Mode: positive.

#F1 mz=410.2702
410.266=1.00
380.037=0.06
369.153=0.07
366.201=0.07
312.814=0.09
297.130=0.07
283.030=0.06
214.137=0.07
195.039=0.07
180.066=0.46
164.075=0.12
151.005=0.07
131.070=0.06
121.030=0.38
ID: Not annotated. RT 501 s.

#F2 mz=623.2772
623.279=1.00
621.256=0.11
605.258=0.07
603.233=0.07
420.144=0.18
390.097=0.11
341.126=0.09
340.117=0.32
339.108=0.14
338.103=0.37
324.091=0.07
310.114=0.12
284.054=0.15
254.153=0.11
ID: Unknown. RT 503 s.

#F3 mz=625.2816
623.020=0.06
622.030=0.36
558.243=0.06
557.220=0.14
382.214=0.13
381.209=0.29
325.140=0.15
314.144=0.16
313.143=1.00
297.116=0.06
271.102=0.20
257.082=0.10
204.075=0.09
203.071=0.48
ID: The ion is C38H41O8+. Class: Coumarins and derivatives. RT 575 s.
Peaks:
  203.071 C12H11O3+
  257.082 C15H13O4+
  313.143 C19H21O4+
  381.209 C24H29O4+
  557.220 C33H33O8+ loss of C5H8

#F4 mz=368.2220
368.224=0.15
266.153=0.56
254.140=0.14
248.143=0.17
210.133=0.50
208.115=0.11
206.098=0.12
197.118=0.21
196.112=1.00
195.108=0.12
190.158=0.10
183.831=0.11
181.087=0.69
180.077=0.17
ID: The ion is C23H30NO3+. RT 509 s.
Peaks:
  181.087 C10H13O3+ loss of C13H17N
  190.158 C13H20N+ loss of C10H10O3
  196.112 C14H14N+ loss of C9H16O3
  206.098 C15H12N+ loss of C8H18O3
  248.143 C18H18N+ loss of C5H12O3
  266.153 C18H20NO+ loss of C5H10O2
  368.224 C23H30NO3+ (precursor)

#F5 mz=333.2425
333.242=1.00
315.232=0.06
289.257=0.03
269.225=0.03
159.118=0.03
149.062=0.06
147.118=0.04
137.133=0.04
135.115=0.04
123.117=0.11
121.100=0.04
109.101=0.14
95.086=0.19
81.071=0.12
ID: The ion is C21H33O3+. RT 548 s.
Peaks:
  81.071 C6H9+
  95.086 C7H11+
  109.101 C8H13+
  123.117 C9H15+
  137.133 C10H17+ loss of C11H16O3
  147.118 C11H15+ loss of C10H18O3
  159.118 C12H15+ loss of C9H18O3
  269.225 C20H29+ loss of CH2O2 + H2O
  315.232 C21H31O2+ loss of H2O

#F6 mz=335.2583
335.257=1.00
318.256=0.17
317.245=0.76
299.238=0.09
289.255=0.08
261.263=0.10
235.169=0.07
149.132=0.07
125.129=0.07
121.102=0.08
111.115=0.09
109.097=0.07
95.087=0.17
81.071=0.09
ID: The ion is C21H35O3+. RT 581 s.
Peaks:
  81.071 C6H9+
  121.102 C9H13+
  149.132 C11H17+ loss of C10H18O3
  235.169 C15H23O2+ loss of C6H12O
  289.255 C20H33O+ loss of CH2O2
  299.238 C21H31O+ loss of 2 H2O
  317.245 C21H33O2+ loss of H2O
  335.257 C21H35O3+ (precursor)

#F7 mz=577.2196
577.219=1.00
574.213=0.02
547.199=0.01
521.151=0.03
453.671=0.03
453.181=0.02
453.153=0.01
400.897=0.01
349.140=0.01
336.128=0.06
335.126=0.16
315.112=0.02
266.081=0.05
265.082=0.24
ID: C34H34NaO7+; most likely C34H34O7 as [M+Na]+. No structure assigned. RT 574 s.
Possible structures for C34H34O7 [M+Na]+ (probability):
  C=CC(C)(C)c1c2c3c(c4ccc(=O)oc14)OC(C)(C=Cc1c(OC)ccc4ccc(=O)oc14)CC3CC(C)(C)O2 (0.12)
  C=CC(C)(C)c1c2c3c(c4ccc(=O)oc14)OC(C)(C=Cc1cc4ccc(=O)oc4cc1OC)CC3CC(C)(C)O2 (in silico) (0.07)
  other (0.81)
Peaks:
  265.082 C15H14NaO3+
  349.140 C20H22NaO4+
  453.153 C32H21O3+ loss of C2H13NaO4
  453.181 C31H26NaO2+ loss of C3H8O5
  577.219 C34H34NaO7+ (precursor)

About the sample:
Source: Citrus sinensis
Acquired on: maXis 4G
Preparation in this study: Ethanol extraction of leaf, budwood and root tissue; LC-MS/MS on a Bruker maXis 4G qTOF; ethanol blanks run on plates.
Strain: Valencia scion
Health: Sick
Genotype: rootstock Swingle
Material: Roots
Setting: orchard grove
Extract: ethanol
Disease rating: 3
Dataset: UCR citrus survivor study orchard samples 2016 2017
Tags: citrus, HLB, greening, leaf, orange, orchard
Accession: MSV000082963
